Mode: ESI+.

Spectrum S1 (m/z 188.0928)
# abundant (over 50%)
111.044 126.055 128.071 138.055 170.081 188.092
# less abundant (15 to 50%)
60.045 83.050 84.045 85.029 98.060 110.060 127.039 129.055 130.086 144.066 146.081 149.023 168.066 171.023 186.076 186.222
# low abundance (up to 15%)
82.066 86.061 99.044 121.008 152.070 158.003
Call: Composition C8H14NO4+; not identified further. It comes off at 65 s.
Annotated peaks: 60.045: C2H6NO+ (loss of C6H8O3); 82.066: C5H8N+ (loss of C3H6O4); 83.050: C5H7O+ (loss of C3H7NO3); 84.045: C4H6NO+ (loss of C4H8O3); 85.029: C4H5O2+ (loss of C4H9NO2); 86.061: C4H8NO+ (loss of C4H6O3); 98.060: C5H8NO+ (loss of C3H6O3); 99.044: C5H7O2+ (loss of C3H7NO2); 110.060: C6H8NO+ (loss of C2H6O3); 111.044: C6H7O2+ (loss of C2H7NO2); 126.055: C6H8NO2+ (loss of C2H6O2); 127.039: C6H7O3+ (loss of C2H7NO); 128.071: C6H10NO2+ (loss of C2H4O2); 129.055: C6H9O3+ (loss of C2H5NO); 130.086: C6H12NO2+ (loss of C2H2O2); 138.055: C7H8NO2+ (loss of CH6O2); 144.066: C6H10NO3+ (loss of C2H4O); 146.081: C6H12NO3+ (loss of C2H2O); 152.070: C8H10NO2+ (loss of 2 H2O); 170.081: C8H12NO3+ (loss of H2O); 188.092: C8H14NO4+ precursor

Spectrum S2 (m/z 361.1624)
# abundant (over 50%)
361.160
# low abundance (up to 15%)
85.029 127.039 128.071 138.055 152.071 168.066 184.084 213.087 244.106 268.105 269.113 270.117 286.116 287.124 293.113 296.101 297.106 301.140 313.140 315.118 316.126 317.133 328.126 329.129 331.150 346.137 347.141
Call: Ion C15H25N2O8+, likely [M+H]+ of C15H24N2O8; structure open. It comes off at 66 s.
Annotated peaks: 85.029: C4H5O2+; 127.039: C6H7O3+; 128.071: C6H10NO2+; 138.055: C7H8NO2+; 152.071: C8H10NO2+; 168.066: C8H10NO3+ (loss of C7H15NO5); 213.087: C9H13N2O4+ (loss of C6H12O4); 244.106: C10H16N2O5+•; 268.105: C12H16N2O5+•; 269.113: C12H17N2O5+ (loss of C3H8O3); 287.124: C12H19N2O6+ (loss of C3H6O2); 293.113: C14H17N2O5+ (loss of CH8O3); 296.101: C13H16N2O6+•; 301.140: C13H21N2O6+ (loss of C2H4O2); 313.140: C14H21N2O6+ (loss of CH4O2); 315.118: C13H19N2O7+ (loss of C2H6O); 328.126: C14H20N2O7+•; 331.150: C14H23N2O7+ (loss of CH2O); 346.137: C14H22N2O8+•; 361.160: C15H25N2O8+ precursor

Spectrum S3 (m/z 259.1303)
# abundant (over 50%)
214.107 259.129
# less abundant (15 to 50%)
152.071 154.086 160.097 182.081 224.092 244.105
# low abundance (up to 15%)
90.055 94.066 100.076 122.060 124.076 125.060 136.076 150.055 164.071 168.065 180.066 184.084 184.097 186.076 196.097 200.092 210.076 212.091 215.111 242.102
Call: Composition C11H19N2O5+; not identified further. It comes off at 66 s.
Annotated peaks: 90.055: C3H8NO2+ (loss of C8H11NO3); 94.066: C6H8N+ (loss of C5H11NO5); 100.076: C5H10NO+ (loss of C6H9NO4); 122.060: C7H8NO+ (loss of C4H11NO4); 124.076: C7H10NO+ (loss of C4H9NO4); 125.060: C7H9O2+ (loss of C4H10N2O3); 136.076: C8H10NO+ (loss of C3H9NO4); 150.055: C8H8NO2+ (loss of C3H11NO3); 152.071: C8H10NO2+ (loss of C3H9NO3); 154.086: C8H12NO2+ (loss of C3H7NO3); 160.097: C7H14NO3+ (loss of C4H5NO2); 164.071: C9H10NO2+ (loss of C2H9NO3); 168.065: C8H10NO3+ (loss of C3H9NO2); 180.066: C9H10NO3+ (loss of C2H9NO2); 182.081: C9H12NO3+ (loss of C2H7NO2); 184.097: C9H14NO3+ (loss of C2H5NO2); 186.076: C8H12NO4+ (loss of C3H7NO); 196.097: C10H14NO3+ (loss of CH5NO2); 200.092: C9H14NO4+ (loss of C2H5NO); 210.076: C10H12NO4+ (loss of CH7NO); 212.091: C10H14NO4+ (loss of CH5NO); 214.107: C10H16NO4+ (loss of CH3NO); 224.092: C11H14NO4+ (loss of H2O + NH3); 242.102: C11H16NO5+ (loss of NH3); 244.105: C10H16N2O5+•; 259.129: C11H19N2O5+ precursor

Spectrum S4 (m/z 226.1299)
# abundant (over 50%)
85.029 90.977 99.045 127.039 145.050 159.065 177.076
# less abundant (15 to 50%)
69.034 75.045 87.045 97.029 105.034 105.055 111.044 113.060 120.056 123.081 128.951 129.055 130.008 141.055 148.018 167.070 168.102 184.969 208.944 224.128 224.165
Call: Ion C8H20NO6+, likely [M+NH4]+ of C8H16O6; structure open. It comes off at 68 s.
Annotated peaks: 69.034: C4H5O+ (loss of C4H15NO5); 75.045: C3H7O2+ (loss of C5H13NO4); 85.029: C4H5O2+ (loss of C4H15NO4); 87.045: C4H7O2+ (loss of C4H13NO4); 97.029: C5H5O2+ (loss of C3H15NO4); 99.045: C5H7O2+ (loss of C3H13NO4); 105.034: C7H5O+ (loss of CH15NO5); 105.055: C4H9O3+ (loss of C4H11NO3); 111.044: C6H7O2+ (loss of C2H13NO4); 113.060: C6H9O2+ (loss of C2H11NO4); 127.039: C6H7O3+ (loss of C2H13NO3); 129.055: C6H9O3+ (loss of C2H11NO3); 141.055: C7H9O3+ (loss of CH11NO3); 145.050: C6H9O4+ (loss of C2H11NO2); 159.065: C7H11O4+ (loss of CH9NO2); 177.076: C7H13O5+ (loss of CH7NO)

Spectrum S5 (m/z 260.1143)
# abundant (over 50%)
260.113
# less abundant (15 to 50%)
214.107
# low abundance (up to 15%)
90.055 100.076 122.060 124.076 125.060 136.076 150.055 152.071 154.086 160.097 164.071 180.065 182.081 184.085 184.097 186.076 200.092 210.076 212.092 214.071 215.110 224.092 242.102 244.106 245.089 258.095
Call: Ion C11H18NO6+, likely [M+H]+ of C11H17NO6; structure open. Class: Carboxylic acids and derivatives. It comes off at 68 s.
Annotated peaks: 90.055: C3H8NO2+ (loss of C8H10O4); 100.076: C5H10NO+ (loss of C6H8O5); 122.060: C7H8NO+ (loss of C4H10O5); 124.076: C7H10NO+ (loss of C4H8O5); 125.060: C7H9O2+ (loss of C4H9NO4); 136.076: C8H10NO+ (loss of C3H8O5); 150.055: C8H8NO2+ (loss of C3H10O4); 152.071: C8H10NO2+ (loss of C3H8O4); 154.086: C8H12NO2+ (loss of C3H6O4); 160.097: C7H14NO3+ (loss of C4H4O3); 164.071: C9H10NO2+ (loss of C2H8O4); 180.065: C9H10NO3+ (loss of C2H8O3); 182.081: C9H12NO3+ (loss of C2H6O3); 184.097: C9H14NO3+ (loss of C2H4O3); 186.076: C8H12NO4+ (loss of C3H6O2); 200.092: C9H14NO4+ (loss of C2H4O2); 210.076: C10H12NO4+ (loss of CH6O2); 212.092: C10H14NO4+ (loss of CH4O2); 214.071: C9H12NO5+ (loss of C2H6O); 214.107: C10H16NO4+ (loss of CH2O2); 224.092: C11H14NO4+ (loss of 2 H2O); 242.102: C11H16NO5+ (loss of H2O); 260.113: C11H18NO6+ precursor

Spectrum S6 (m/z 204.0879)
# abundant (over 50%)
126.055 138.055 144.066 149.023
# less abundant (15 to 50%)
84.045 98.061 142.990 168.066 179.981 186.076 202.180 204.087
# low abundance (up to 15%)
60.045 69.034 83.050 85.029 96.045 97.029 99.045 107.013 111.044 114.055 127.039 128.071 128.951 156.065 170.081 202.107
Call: Composition C8H14NO5+; not identified further. It comes off at 68 s.
Annotated peaks: 60.045: C2H6NO+ (loss of C6H8O4); 69.034: C4H5O+ (loss of C4H9NO4); 83.050: C5H7O+ (loss of C3H7NO4); 84.045: C4H6NO+ (loss of C4H8O4); 85.029: C4H5O2+ (loss of C4H9NO3); 96.045: C5H6NO+ (loss of C3H8O4); 97.029: C5H5O2+ (loss of C3H9NO3); 98.061: C5H8NO+ (loss of C3H6O4); 99.045: C5H7O2+ (loss of C3H7NO3); 111.044: C6H7O2+ (loss of C2H7NO3); 114.055: C5H8NO2+ (loss of C3H6O3); 126.055: C6H8NO2+ (loss of C2H6O3); 127.039: C6H7O3+ (loss of C2H7NO2); 128.071: C6H10NO2+ (loss of C2H4O3); 138.055: C7H8NO2+ (loss of CH6O3); 144.066: C6H10NO3+ (loss of C2H4O2); 156.065: C7H10NO3+ (loss of CH4O2); 168.066: C8H10NO3+ (loss of 2 H2O); 186.076: C8H12NO4+ (loss of H2O); 204.087: C8H14NO5+ precursor

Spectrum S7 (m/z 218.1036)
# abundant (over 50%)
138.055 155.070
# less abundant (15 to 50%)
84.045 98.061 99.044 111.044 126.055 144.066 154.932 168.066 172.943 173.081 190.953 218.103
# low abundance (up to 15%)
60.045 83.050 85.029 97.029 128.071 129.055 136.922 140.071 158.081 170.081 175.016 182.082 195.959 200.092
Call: Composition C9H16NO5+; not identified further. Possibly formed in the source. It comes off at 69 s.
Annotated peaks: 60.045: C2H6NO+ (loss of C7H10O4); 83.050: C5H7O+ (loss of C4H9NO4); 84.045: C4H6NO+ (loss of C5H10O4); 85.029: C4H5O2+ (loss of C5H11NO3); 97.029: C5H5O2+ (loss of C4H11NO3); 98.061: C5H8NO+ (loss of C4H8O4); 99.044: C5H7O2+ (loss of C4H9NO3); 111.044: C6H7O2+ (loss of C3H9NO3); 126.055: C6H8NO2+ (loss of C3H8O3); 128.071: C6H10NO2+ (loss of C3H6O3); 129.055: C6H9O3+ (loss of C3H7NO2); 138.055: C7H8NO2+ (loss of C2H8O3); 140.071: C7H10NO2+ (loss of C2H6O3); 144.066: C6H10NO3+ (loss of C3H6O2); 155.070: C8H11O3+ (loss of CH5NO2); 158.081: C7H12NO3+ (loss of C2H4O2); 168.066: C8H10NO3+ (loss of CH6O2); 170.081: C8H12NO3+ (loss of CH4O2); 173.081: C8H13O4+ (loss of CH3NO); 182.082: C9H12NO3+ (loss of 2 H2O); 200.092: C9H14NO4+ (loss of H2O); 218.103: C9H16NO5+ precursor

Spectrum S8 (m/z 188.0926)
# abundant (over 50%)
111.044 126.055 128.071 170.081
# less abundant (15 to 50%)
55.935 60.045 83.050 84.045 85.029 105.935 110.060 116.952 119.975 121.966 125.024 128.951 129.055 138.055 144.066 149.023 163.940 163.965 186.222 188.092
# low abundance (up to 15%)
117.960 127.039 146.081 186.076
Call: Composition C8H14NO4+; not identified further. It comes off at 72 s.
Annotated peaks: 60.045: C2H6NO+ (loss of C6H8O3); 83.050: C5H7O+ (loss of C3H7NO3); 84.045: C4H6NO+ (loss of C4H8O3); 85.029: C4H5O2+ (loss of C4H9NO2); 110.060: C6H8NO+ (loss of C2H6O3); 111.044: C6H7O2+ (loss of C2H7NO2); 125.024: C6H5O3+ (loss of C2H9NO); 126.055: C6H8NO2+ (loss of C2H6O2); 127.039: C6H7O3+ (loss of C2H7NO); 128.071: C6H10NO2+ (loss of C2H4O2); 129.055: C6H9O3+ (loss of C2H5NO); 138.055: C7H8NO2+ (loss of CH6O2); 144.066: C6H10NO3+ (loss of C2H4O); 146.081: C6H12NO3+ (loss of C2H2O); 170.081: C8H12NO3+ (loss of H2O); 188.092: C8H14NO4+ precursor

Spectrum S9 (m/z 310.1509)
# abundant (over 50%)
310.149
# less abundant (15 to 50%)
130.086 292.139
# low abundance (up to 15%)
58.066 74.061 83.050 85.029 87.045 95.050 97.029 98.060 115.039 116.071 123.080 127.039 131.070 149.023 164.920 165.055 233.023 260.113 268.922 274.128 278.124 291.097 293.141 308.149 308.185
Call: Ion C12H24NO8+, likely [M+H]+ of C12H23NO8; structure open. It comes off at 74 s.
Annotated peaks: 58.066: C3H8N+; 74.061: C3H8NO+; 83.050: C5H7O+; 85.029: C4H5O2+; 87.045: C4H7O2+; 95.050: C6H7O+; 97.029: C5H5O2+; 98.060: C5H8NO+; 115.039: C5H7O3+ (loss of C7H17NO5); 116.071: C5H10NO2+ (loss of C7H14O6); 123.080: C8H11O+ (loss of C4H13NO7); 127.039: C6H7O3+ (loss of C6H17NO5); 130.086: C6H12NO2+ (loss of C6H12O6); 131.070: C6H11O3+ (loss of C6H13NO5); 149.023: C8H5O3+ (loss of C4H19NO5); 165.055: C9H9O3+ (loss of C3H15NO5); 260.113: C11H18NO6+ (loss of CH6O2); 274.128: C12H20NO6+ (loss of 2 H2O); 278.124: C11H20NO7+ (loss of CH4O); 292.139: C12H22NO7+ (loss of H2O); 310.149: C12H24NO8+ precursor

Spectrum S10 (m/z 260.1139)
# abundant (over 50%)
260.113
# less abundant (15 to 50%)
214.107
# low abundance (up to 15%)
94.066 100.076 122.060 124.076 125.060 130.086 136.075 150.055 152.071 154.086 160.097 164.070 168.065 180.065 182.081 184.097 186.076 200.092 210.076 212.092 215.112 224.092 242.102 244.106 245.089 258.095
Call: Composition C11H18NO6+; not identified further. Class: Carboxylic acids and derivatives. It comes off at 74 s.
Annotated peaks: 94.066: C6H8N+ (loss of C5H10O6); 100.076: C5H10NO+ (loss of C6H8O5); 122.060: C7H8NO+ (loss of C4H10O5); 124.076: C7H10NO+ (loss of C4H8O5); 125.060: C7H9O2+ (loss of C4H9NO4); 130.086: C6H12NO2+ (loss of C5H6O4); 136.075: C8H10NO+ (loss of C3H8O5); 150.055: C8H8NO2+ (loss of C3H10O4); 152.071: C8H10NO2+ (loss of C3H8O4); 154.086: C8H12NO2+ (loss of C3H6O4); 160.097: C7H14NO3+ (loss of C4H4O3); 164.070: C9H10NO2+ (loss of C2H8O4); 168.065: C8H10NO3+ (loss of C3H8O3); 180.065: C9H10NO3+ (loss of C2H8O3); 182.081: C9H12NO3+ (loss of C2H6O3); 184.097: C9H14NO3+ (loss of C2H4O3); 186.076: C8H12NO4+ (loss of C3H6O2); 200.092: C9H14NO4+ (loss of C2H4O2); 210.076: C10H12NO4+ (loss of CH6O2); 212.092: C10H14NO4+ (loss of CH4O2); 214.107: C10H16NO4+ (loss of CH2O2); 224.092: C11H14NO4+ (loss of 2 H2O); 242.102: C11H16NO5+ (loss of H2O); 260.113: C11H18NO6+ precursor

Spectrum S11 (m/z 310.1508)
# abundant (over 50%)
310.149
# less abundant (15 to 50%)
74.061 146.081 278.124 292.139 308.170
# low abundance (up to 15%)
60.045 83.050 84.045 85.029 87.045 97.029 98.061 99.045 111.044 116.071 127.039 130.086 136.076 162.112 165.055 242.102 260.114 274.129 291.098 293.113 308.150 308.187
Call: Composition C12H24NO8+; not identified further. It comes off at 79 s.
Annotated peaks: 60.045: C2H6NO+; 74.061: C3H8NO+; 83.050: C5H7O+; 84.045: C4H6NO+; 85.029: C4H5O2+; 87.045: C4H7O2+; 97.029: C5H5O2+; 98.061: C5H8NO+; 99.045: C5H7O2+; 111.044: C6H7O2+ (loss of C6H17NO6); 116.071: C5H10NO2+ (loss of C7H14O6); 127.039: C6H7O3+ (loss of C6H17NO5); 130.086: C6H12NO2+ (loss of C6H12O6); 136.076: C8H10NO+ (loss of C4H14O7); 146.081: C6H12NO3+ (loss of C6H12O5); 162.112: C7H16NO3+ (loss of C5H8O5); 165.055: C9H9O3+ (loss of C3H15NO5); 242.102: C11H16NO5+ (loss of CH8O3); 260.114: C11H18NO6+ (loss of CH6O2); 274.129: C12H20NO6+ (loss of 2 H2O); 278.124: C11H20NO7+ (loss of CH4O); 292.139: C12H22NO7+ (loss of H2O); 310.149: C12H24NO8+ precursor

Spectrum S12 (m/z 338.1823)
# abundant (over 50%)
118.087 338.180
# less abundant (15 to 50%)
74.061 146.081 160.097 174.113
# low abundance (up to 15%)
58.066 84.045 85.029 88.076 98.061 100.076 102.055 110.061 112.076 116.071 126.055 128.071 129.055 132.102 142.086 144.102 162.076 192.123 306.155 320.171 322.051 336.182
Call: Composition C14H28NO8+; not identified further. It comes off at 79 s.
Annotated peaks: 58.066: C3H8N+; 74.061: C3H8NO+; 84.045: C4H6NO+; 85.029: C4H5O2+; 88.076: C4H10NO+; 98.061: C5H8NO+; 100.076: C5H10NO+; 102.055: C4H8NO2+; 110.061: C6H8NO+; 112.076: C6H10NO+; 116.071: C5H10NO2+; 118.087: C5H12NO2+; 126.055: C6H8NO2+; 128.071: C6H10NO2+; 129.055: C6H9O3+; 132.102: C6H14NO2+; 142.086: C7H12NO2+ (loss of C7H16O6); 144.102: C7H14NO2+ (loss of C7H14O6); 146.081: C6H12NO3+ (loss of C8H16O5); 160.097: C7H14NO3+ (loss of C7H14O5); 162.076: C6H12NO4+ (loss of C8H16O4); 174.113: C8H16NO3+ (loss of C6H12O5); 192.123: C8H18NO4+ (loss of C6H10O4); 306.155: C13H24NO7+ (loss of CH4O); 320.171: C14H26NO7+ (loss of H2O); 338.180: C14H28NO8+ precursor

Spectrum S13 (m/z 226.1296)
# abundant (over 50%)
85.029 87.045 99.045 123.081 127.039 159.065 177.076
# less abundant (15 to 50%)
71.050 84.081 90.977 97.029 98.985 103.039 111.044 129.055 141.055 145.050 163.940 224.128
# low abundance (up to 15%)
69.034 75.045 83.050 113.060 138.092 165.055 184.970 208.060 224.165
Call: Composition C8H20NO6+; not identified further. It comes off at 80 s.
Annotated peaks: 69.034: C4H5O+ (loss of C4H15NO5); 71.050: C4H7O+ (loss of C4H13NO5); 75.045: C3H7O2+ (loss of C5H13NO4); 83.050: C5H7O+ (loss of C3H13NO5); 85.029: C4H5O2+ (loss of C4H15NO4); 87.045: C4H7O2+ (loss of C4H13NO4); 97.029: C5H5O2+ (loss of C3H15NO4); 99.045: C5H7O2+ (loss of C3H13NO4); 103.039: C4H7O3+ (loss of C4H13NO3); 111.044: C6H7O2+ (loss of C2H13NO4); 113.060: C6H9O2+ (loss of C2H11NO4); 127.039: C6H7O3+ (loss of C2H13NO3); 129.055: C6H9O3+ (loss of C2H11NO3); 141.055: C7H9O3+ (loss of CH11NO3); 145.050: C6H9O4+ (loss of C2H11NO2); 159.065: C7H11O4+ (loss of CH9NO2); 177.076: C7H13O5+ (loss of CH7NO)

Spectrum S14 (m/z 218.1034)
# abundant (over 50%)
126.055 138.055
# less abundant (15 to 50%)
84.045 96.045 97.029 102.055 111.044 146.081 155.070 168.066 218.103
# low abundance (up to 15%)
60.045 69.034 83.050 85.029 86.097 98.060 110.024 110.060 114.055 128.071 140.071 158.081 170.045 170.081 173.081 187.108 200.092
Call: Composition C9H16NO5+; not identified further. Possibly formed in the source. It comes off at 81 s.
Annotated peaks: 60.045: C2H6NO+ (loss of C7H10O4); 69.034: C4H5O+ (loss of C5H11NO4); 83.050: C5H7O+ (loss of C4H9NO4); 84.045: C4H6NO+ (loss of C5H10O4); 85.029: C4H5O2+ (loss of C5H11NO3); 86.097: C5H12N+ (loss of C4H4O5); 96.045: C5H6NO+ (loss of C4H10O4); 97.029: C5H5O2+ (loss of C4H11NO3); 98.060: C5H8NO+ (loss of C4H8O4); 102.055: C4H8NO2+ (loss of C5H8O3); 110.024: C5H4NO2+ (loss of C4H12O3); 110.060: C6H8NO+ (loss of C3H8O4); 111.044: C6H7O2+ (loss of C3H9NO3); 114.055: C5H8NO2+ (loss of C4H8O3); 126.055: C6H8NO2+ (loss of C3H8O3); 128.071: C6H10NO2+ (loss of C3H6O3); 138.055: C7H8NO2+ (loss of C2H8O3); 140.071: C7H10NO2+ (loss of C2H6O3); 146.081: C6H12NO3+ (loss of C3H4O2); 155.070: C8H11O3+ (loss of CH5NO2); 158.081: C7H12NO3+ (loss of C2H4O2); 168.066: C8H10NO3+ (loss of CH6O2); 170.045: C7H8NO4+ (loss of C2H8O); 170.081: C8H12NO3+ (loss of CH4O2); 173.081: C8H13O4+ (loss of CH3NO); 200.092: C9H14NO4+ (loss of H2O); 218.103: C9H16NO5+ precursor

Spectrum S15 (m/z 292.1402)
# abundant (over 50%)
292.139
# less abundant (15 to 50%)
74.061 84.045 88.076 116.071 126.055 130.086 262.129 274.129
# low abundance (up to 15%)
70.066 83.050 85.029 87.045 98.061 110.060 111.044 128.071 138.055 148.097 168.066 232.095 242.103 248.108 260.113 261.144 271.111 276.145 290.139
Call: Composition C12H22NO7+; not identified further. It comes off at 81 s.
Annotated peaks: 70.066: C4H8N+; 74.061: C3H8NO+; 83.050: C5H7O+; 84.045: C4H6NO+; 85.029: C4H5O2+; 87.045: C4H7O2+; 88.076: C4H10NO+; 98.061: C5H8NO+ (loss of C7H14O6); 110.060: C6H8NO+ (loss of C6H14O6); 111.044: C6H7O2+ (loss of C6H15NO5); 116.071: C5H10NO2+ (loss of C7H12O5); 126.055: C6H8NO2+ (loss of C6H14O5); 128.071: C6H10NO2+ (loss of C6H12O5); 130.086: C6H12NO2+ (loss of C6H10O5); 138.055: C7H8NO2+ (loss of C5H14O5); 148.097: C6H14NO3+ (loss of C6H8O4); 242.103: C11H16NO5+ (loss of CH6O2); 260.113: C11H18NO6+ (loss of CH4O); 262.129: C11H20NO6+ (loss of CH2O); 274.129: C12H20NO6+ (loss of H2O); 292.139: C12H22NO7+ precursor

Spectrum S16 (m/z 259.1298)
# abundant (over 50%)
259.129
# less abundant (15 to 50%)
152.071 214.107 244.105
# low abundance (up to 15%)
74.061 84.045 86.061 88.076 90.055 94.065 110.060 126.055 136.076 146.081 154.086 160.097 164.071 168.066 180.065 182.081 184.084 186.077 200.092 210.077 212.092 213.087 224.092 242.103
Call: Composition C11H19N2O5+; not identified further. It comes off at 82 s.
Annotated peaks: 74.061: C3H8NO+ (loss of C8H11NO4); 84.045: C4H6NO+ (loss of C7H13NO4); 86.061: C4H8NO+ (loss of C7H11NO4); 88.076: C4H10NO+ (loss of C7H9NO4); 90.055: C3H8NO2+ (loss of C8H11NO3); 94.065: C6H8N+ (loss of C5H11NO5); 110.060: C6H8NO+ (loss of C5H11NO4); 126.055: C6H8NO2+ (loss of C5H11NO3); 136.076: C8H10NO+ (loss of C3H9NO4); 146.081: C6H12NO3+ (loss of C5H7NO2); 152.071: C8H10NO2+ (loss of C3H9NO3); 154.086: C8H12NO2+ (loss of C3H7NO3); 160.097: C7H14NO3+ (loss of C4H5NO2); 164.071: C9H10NO2+ (loss of C2H9NO3); 168.066: C8H10NO3+ (loss of C3H9NO2); 180.065: C9H10NO3+ (loss of C2H9NO2); 182.081: C9H12NO3+ (loss of C2H7NO2); 186.077: C8H12NO4+ (loss of C3H7NO); 200.092: C9H14NO4+ (loss of C2H5NO); 210.077: C10H12NO4+ (loss of CH7NO); 212.092: C10H14NO4+ (loss of CH5NO); 213.087: C9H13N2O4+ (loss of C2H6O); 214.107: C10H16NO4+ (loss of CH3NO); 224.092: C11H14NO4+ (loss of H2O + NH3); 242.103: C11H16NO5+ (loss of NH3); 244.105: C10H16N2O5+•; 259.129: C11H19N2O5+ precursor

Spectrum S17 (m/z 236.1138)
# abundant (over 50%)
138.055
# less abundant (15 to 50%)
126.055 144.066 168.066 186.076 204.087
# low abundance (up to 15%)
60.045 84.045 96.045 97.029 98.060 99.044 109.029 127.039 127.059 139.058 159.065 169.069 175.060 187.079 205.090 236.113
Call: Putatively Methyl 2-acetamido-2-deoxy-beta-D-glucopyranoside (C9H17NO6, [M+H]+): COC1OC(CO)C(O)C(O)C1NC(C)=O Stereochemistry is not determined. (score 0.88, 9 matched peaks). It comes off at 83 s.
Annotated peaks: 126.055: C6H8NO2+ (loss of C3H10O4); 138.055: C7H8NO2+ (loss of C2H10O4); 144.066: C6H10NO3+ (loss of C3H8O3); 168.066: C8H10NO3+ (loss of CH8O3); 186.076: C8H12NO4+ (loss of CH6O2); 204.087: C8H14NO5+ HexNAc oxonium; 236.113: C9H18NO6+ precursor

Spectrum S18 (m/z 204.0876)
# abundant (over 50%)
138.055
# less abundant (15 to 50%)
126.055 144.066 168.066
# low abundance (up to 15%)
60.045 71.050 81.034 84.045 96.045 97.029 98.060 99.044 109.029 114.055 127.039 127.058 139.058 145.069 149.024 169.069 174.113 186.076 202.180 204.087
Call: Composition C8H14NO5+; not identified further. Class: Organooxygen compounds. Possibly formed in the source. It comes off at 83 s.
Annotated peaks: 84.045: C4H6NO+ (loss of C4H8O4); 96.045: C5H6NO+ (loss of C3H8O4); 98.060: C5H8NO+ (loss of C3H6O4); 126.055: C6H8NO2+ (loss of C2H6O3); 138.055: C7H8NO2+ (loss of CH6O3); 144.066: C6H10NO3+ (loss of C2H4O2); 168.066: C8H10NO3+ (loss of 2 H2O); 186.076: C8H12NO4+ (loss of H2O); 204.087: C8H14NO5+ precursor

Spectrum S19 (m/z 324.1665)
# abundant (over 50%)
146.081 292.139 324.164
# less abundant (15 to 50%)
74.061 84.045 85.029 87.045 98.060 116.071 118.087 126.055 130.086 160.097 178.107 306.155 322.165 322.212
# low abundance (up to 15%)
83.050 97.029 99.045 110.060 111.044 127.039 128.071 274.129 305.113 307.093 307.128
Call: No annotation. It comes off at 83 s.

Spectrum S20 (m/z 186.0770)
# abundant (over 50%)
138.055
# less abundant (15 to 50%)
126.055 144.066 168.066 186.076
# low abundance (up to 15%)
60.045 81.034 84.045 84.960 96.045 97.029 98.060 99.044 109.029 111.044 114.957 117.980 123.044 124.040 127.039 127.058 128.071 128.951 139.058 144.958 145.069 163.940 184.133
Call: Composition C8H12NO4+; not identified further. Possibly formed in the source. Co-elutes with S17, which gives this ion as a fragment: possibly formed in the source. It comes off at 83 s.
Annotated peaks: 84.045: C4H6NO+ (loss of C4H6O3); 96.045: C5H6NO+ (loss of C3H6O3); 97.029: C5H5O2+ (loss of C3H7NO2); 98.060: C5H8NO+ (loss of C3H4O3); 109.029: C6H5O2+ (loss of C2H7NO2); 123.044: C7H7O2+ (loss of CH5NO2); 126.055: C6H8NO2+ (loss of C2H4O2); 127.039: C6H7O3+ (loss of C2H5NO); 128.071: C6H10NO2+ (loss of C2H2O2); 138.055: C7H8NO2+ (loss of CH4O2); 144.066: C6H10NO3+ (loss of C2H2O); 168.066: C8H10NO3+ (loss of H2O); 186.076: C8H12NO4+ precursor

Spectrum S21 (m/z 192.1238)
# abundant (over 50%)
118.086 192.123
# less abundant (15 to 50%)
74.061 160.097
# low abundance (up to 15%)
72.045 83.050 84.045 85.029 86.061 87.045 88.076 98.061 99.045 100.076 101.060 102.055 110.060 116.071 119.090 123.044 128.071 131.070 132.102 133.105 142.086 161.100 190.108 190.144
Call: Composition C8H18NO4+; not identified further. It comes off at 83 s.
Annotated peaks: 74.061: C3H8NO+ (loss of C5H10O3); 84.045: C4H6NO+ (loss of C4H12O3); 98.061: C5H8NO+ (loss of C3H10O3); 116.071: C5H10NO2+ (loss of C3H8O2); 118.086: C5H12NO2+ (loss of C3H6O2); 131.070: C6H11O3+ (loss of C2H7NO); 132.102: C6H14NO2+ (loss of C2H4O2); 160.097: C7H14NO3+ (loss of CH4O); 192.123: C8H18NO4+ precursor

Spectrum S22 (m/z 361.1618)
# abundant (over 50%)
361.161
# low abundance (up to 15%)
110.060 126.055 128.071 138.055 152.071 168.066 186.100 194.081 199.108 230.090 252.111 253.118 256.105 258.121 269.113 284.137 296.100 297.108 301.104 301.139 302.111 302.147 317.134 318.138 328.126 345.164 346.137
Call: Ion C15H25N2O8+, likely [M+H]+ of C15H24N2O8; structure open. Class: Carboxylic acids and derivatives. It comes off at 84 s.
Annotated peaks: 110.060: C6H8NO+; 126.055: C6H8NO2+; 128.071: C6H10NO2+; 138.055: C7H8NO2+; 152.071: C8H10NO2+; 168.066: C8H10NO3+ (loss of C7H15NO5); 194.081: C10H12NO3+ (loss of C5H13NO5); 199.108: C9H15N2O3+ (loss of C6H10O5); 253.118: C12H17N2O4+ (loss of C3H8O4); 256.105: C11H16N2O5+•; 258.121: C11H18N2O5+•; 269.113: C12H17N2O5+ (loss of C3H8O3); 284.137: C13H20N2O5+•; 296.100: C13H16N2O6+•; 297.108: C13H17N2O6+ (loss of C2H8O2); 301.104: C12H17N2O7+ (loss of C3H8O); 301.139: C13H21N2O6+ (loss of C2H4O2); 302.111: C12H18N2O7+•; 302.147: C13H22N2O6+•; 317.134: C13H21N2O7+ (loss of C2H4O); 328.126: C14H20N2O7+•; 346.137: C14H22N2O8+•; 361.161: C15H25N2O8+ precursor

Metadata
Listed for the study as a whole: Synechococcus, environmental samples
MS platform: Q Exactive HF-X
Preparation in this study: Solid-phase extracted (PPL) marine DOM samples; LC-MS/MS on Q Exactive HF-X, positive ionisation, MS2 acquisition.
Method: positive mode, MS2, Q Exactive HF-X
Dataset: DOM Interlab-LCMS 2021 - lab 18
Keywords: DOM, Interlab LCMS
Repository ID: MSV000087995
